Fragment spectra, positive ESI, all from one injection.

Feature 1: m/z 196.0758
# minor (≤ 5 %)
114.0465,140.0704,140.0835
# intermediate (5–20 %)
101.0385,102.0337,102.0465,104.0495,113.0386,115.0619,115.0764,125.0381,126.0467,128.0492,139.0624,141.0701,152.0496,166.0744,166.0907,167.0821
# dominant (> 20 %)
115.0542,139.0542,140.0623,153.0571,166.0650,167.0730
Ion C13H10NO+, likely [M+H]+ of C13H9NO; structure open. Estimated probability 0.97.
Peak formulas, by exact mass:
  m/z 101.0385 C8H5+ (C5H5NO lost)
  m/z 102.0337 C7H4N+ (C6H6O lost)
  m/z 104.0495 C7H6N+ (C6H4O lost)
  m/z 113.0386 C9H5+ (C4H5NO lost)
  m/z 115.0542 C9H7+ (C4H3NO lost)
  m/z 126.0467 C10H6+•
  m/z 128.0492 C9H6N+ (C4H4O lost)
  m/z 139.0542 C11H7+ (C2H3NO lost)
  m/z 140.0623 C11H8+•
  m/z 141.0701 C11H9+ (C2HNO lost)
  m/z 152.0496 C11H6N+ (C2H4O lost)
  m/z 153.0571 C11H7N+•
  m/z 166.0650 C12H8N+ (CH2O lost)
  m/z 167.0730 C12H9N+•
Chance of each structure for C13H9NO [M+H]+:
  Onychine, Cc1ccnc2c1C(=O)c1ccccc1-2 0.08
  Acridone, O=c1c2ccccc2[nH]c2ccccc12 0.07
  2-methylcarbazol-1-one, CC1=CC=C2C(=Nc3ccccc32)C1=O 0.04
  none of these 0.81

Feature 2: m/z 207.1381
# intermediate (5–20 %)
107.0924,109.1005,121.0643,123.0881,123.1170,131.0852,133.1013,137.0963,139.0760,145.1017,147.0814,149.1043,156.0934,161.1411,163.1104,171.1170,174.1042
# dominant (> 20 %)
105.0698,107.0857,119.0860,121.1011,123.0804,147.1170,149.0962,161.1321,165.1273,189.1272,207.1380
Ion formula C13H19O2+; adduct and structure open. Estimated probability 1.00.
Peak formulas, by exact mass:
  m/z 105.0698 C8H9+
  m/z 107.0857 C8H11+
  m/z 109.1005 C8H13+ (C5H6O2 lost)
  m/z 119.0860 C9H11+ (C4H8O2 lost)
  m/z 121.0643 C8H9O+ (C5H10O lost)
  m/z 121.1011 C9H13+ (C4H6O2 lost)
  m/z 123.0804 C8H11O+ (C5H8O lost)
  m/z 123.1170 C9H15+ (C4H4O2 lost)
  m/z 131.0852 C10H11+ (C3H8O2 lost)
  m/z 133.1013 C10H13+ (C3H6O2 lost)
  m/z 137.0963 C9H13O+ (C4H6O lost)
  m/z 139.0760 C8H11O2+ (C5H8 lost)
  m/z 145.1017 C11H13+ (C2H6O2 lost)
  m/z 147.0814 C10H11O+ (C3H8O lost)
  m/z 147.1170 C11H15+ (C2H4O2 lost)
  m/z 149.0962 C10H13O+ (C3H6O lost)
  m/z 161.1321 C12H17+ (CH2O2 lost)
  m/z 165.1273 C11H17O+ (C2H2O lost)
  m/z 171.1170 C13H15+ (2 H2O lost)
  m/z 189.1272 C13H17O+ (H2O lost)
  m/z 207.1380 C13H19O2+ (precursor)
Chance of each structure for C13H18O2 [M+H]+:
  4-Oxo-b-ionone, CC(=O)C=CC1=C(C)C(=O)CCC1(C)C 0.07
  3,5,5-trimethyl-4-[(E)-3-oxobut-1-enyl]cyclohex-2-en-1-one, CC(=O)C=CC1C(C)=CC(=O)CC1(C)C 0.05
  CC1=CCC2(O1)C(C)=CC(=O)CC2(C)C 0.05
  none of these 0.83

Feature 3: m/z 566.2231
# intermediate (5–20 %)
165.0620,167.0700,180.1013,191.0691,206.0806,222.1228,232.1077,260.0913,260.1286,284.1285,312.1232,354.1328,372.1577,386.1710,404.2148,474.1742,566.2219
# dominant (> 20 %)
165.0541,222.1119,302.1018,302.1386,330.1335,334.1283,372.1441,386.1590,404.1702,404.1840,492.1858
Putatively Ipecoside (C27H35NO12, [M+H]+): C=CC1C(OC2OC(CO)C(O)C(O)C2O)OC=C(C(=O)OC)C1CC1c2cc(O)c(O)cc2CCN1C(C)=O Regioisomers cannot be ruled out by MS2. Compound class: Lipids and lipid-like molecules > Prenol lipids.
Peak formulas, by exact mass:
  m/z 165.0541 C9H9O3+
  m/z 167.0700 C9H11O3+
  m/z 180.1013 C10H14NO2+
  m/z 206.0806 C11H12NO3+
  m/z 222.1119 C12H16NO3+
  m/z 260.0913 C14H14NO4+
  m/z 260.1286 C15H18NO3+
  m/z 284.1285 C17H18NO3+
  m/z 302.1018 C16H16NO5+
  m/z 302.1386 C17H20NO4+
  m/z 312.1232 C18H18NO4+
  m/z 330.1335 C18H20NO5+
  m/z 334.1283 C17H20NO6+
  m/z 354.1328 C20H20NO5+
  m/z 372.1441 C20H22NO6+
  m/z 386.1590 C21H24NO6+
  m/z 404.1702 C21H26NO7+
  m/z 492.1858 C24H30NO10+ (C3H6O2 lost)
  m/z 566.2219 C27H36NO12+ (precursor)

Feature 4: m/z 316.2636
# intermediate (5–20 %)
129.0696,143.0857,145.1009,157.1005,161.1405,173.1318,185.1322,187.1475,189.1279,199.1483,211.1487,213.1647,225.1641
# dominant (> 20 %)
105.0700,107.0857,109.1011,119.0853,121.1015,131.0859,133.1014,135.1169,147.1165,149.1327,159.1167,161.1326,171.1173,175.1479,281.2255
Ion formula C21H34NO+; adduct and structure open. Estimated probability 0.93.
Peak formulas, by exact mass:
  m/z 105.0700 C8H9+
  m/z 107.0857 C8H11+
  m/z 109.1011 C8H13+
  m/z 119.0853 C9H11+
  m/z 121.1015 C9H13+
  m/z 129.0696 C10H9+
  m/z 131.0859 C10H11+
  m/z 133.1014 C10H13+
  m/z 135.1169 C10H15+
  m/z 143.0857 C11H11+
  m/z 145.1009 C11H13+
  m/z 147.1165 C11H15+
  m/z 149.1327 C11H17+
  m/z 157.1005 C12H13+
  m/z 159.1167 C12H15+
  m/z 161.1326 C12H17+
  m/z 171.1173 C13H15+
  m/z 173.1318 C13H17+
  m/z 175.1479 C13H19+
  m/z 185.1322 C14H17+
  m/z 187.1475 C14H19+
  m/z 189.1279 C13H17O+
  m/z 199.1483 C15H19+
  m/z 213.1647 C16H21+
  m/z 281.2255 C21H29+ (H2O + NH3 lost)

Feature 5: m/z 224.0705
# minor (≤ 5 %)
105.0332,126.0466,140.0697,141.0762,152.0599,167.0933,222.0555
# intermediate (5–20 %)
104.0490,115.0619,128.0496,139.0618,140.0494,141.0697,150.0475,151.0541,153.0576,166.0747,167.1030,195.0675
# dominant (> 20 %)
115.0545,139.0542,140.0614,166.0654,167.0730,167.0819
[M+H]+ of Cleistopholine (C14H9NO2); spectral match. Cc1ccnc2c1C(=O)c1ccccc1C2=O. Belongs to Organoheterocyclic compounds > Quinolines and derivatives.
Peak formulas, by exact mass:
  m/z 104.0490 C7H6N+
  m/z 105.0332 C7H5O+ benzoyl
  m/z 115.0545 C9H7+
  m/z 128.0496 C9H6N+ (C5H4O2 lost)
  m/z 139.0542 C11H7+ (C3H3NO2 lost)
  m/z 140.0494 C10H6N+ (C4H4O2 lost)
  m/z 140.0614 C11H8+•
  m/z 141.0697 C11H9+ (C3HNO2 lost)
  m/z 151.0541 C12H7+ (C2H3NO2 lost)
  m/z 153.0576 C11H7N+•
  m/z 166.0654 C12H8N+ (C2H2O2 lost)
  m/z 167.0730 C12H9N+•

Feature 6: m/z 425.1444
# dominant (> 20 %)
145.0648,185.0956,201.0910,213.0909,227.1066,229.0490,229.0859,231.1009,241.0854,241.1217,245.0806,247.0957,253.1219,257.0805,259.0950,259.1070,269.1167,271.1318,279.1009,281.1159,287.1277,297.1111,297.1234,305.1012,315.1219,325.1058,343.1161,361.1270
Ion C20H25O10+, likely [M+H]+ of C20H24O10; structure open. Estimated probability 0.92.
Peak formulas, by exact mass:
  m/z 145.0648 C10H9O+
  m/z 185.0956 C13H13O+
  m/z 201.0910 C13H13O2+
  m/z 213.0909 C14H13O2+
  m/z 227.1066 C15H15O2+
  m/z 229.0490 C13H9O4+
  m/z 229.0859 C14H13O3+
  m/z 231.1009 C14H15O3+
  m/z 241.0854 C15H13O3+
  m/z 241.1217 C16H17O2+
  m/z 245.0806 C14H13O4+
  m/z 247.0957 C14H15O4+
  m/z 253.1219 C17H17O2+
  m/z 257.0805 C15H13O4+
  m/z 269.1167 C17H17O3+
  m/z 279.1009 C18H15O3+
  m/z 287.1277 C17H19O4+
  m/z 297.1111 C18H17O4+
  m/z 305.1012 C16H17O6+
  m/z 315.1219 C18H19O5+
  m/z 361.1270 C19H21O7+ (CH2O2 + H2O lost)
Chance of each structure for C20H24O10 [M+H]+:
  Ginkgolide m, CC1C(=O)OC2C1C13OC4OC(=O)C(O)C45C(C(C)(C)C)C(O)C(OC1=O)C35C2O 0.08
  CC1C(=O)OC2CC34OC5OC(=O)C(O)C56C(C(C)(C)C)C(O)C(OC3=O)C46C21O 0.05
  Pasakbumin b, CC1=CC(=O)C(O)C2(C)C1CC1OC(=O)C(O)C3(O)C4(CO4)C(O)C4(O)OCC13C42 0.05
  none of these 0.82

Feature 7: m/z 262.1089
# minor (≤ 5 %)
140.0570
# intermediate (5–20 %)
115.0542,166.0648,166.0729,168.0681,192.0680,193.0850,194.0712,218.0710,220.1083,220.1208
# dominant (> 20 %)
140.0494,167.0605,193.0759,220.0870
Level 2: Annomontine | C15H11N5 | [M+H]+ | Nc1nccc(-c2nccc3c2[nH]c2ccccc23)n1. Compound class: Alkaloids and derivatives > Harmala alkaloids.
Peak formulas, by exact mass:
  m/z 115.0542 C9H7+
  m/z 140.0494 C10H6N+
  m/z 166.0648 C12H8N+ (C3H4N4 lost)
  m/z 167.0605 C11H7N2+ (C4H5N3 lost)
  m/z 193.0759 C13H9N2+ (C2H3N3 lost)
  m/z 194.0712 C12H8N3+ (C3H4N2 lost)
  m/z 218.0710 C14H8N3+ (CH4N2 lost)
  m/z 220.0870 C14H10N3+ (CH2N2 lost)
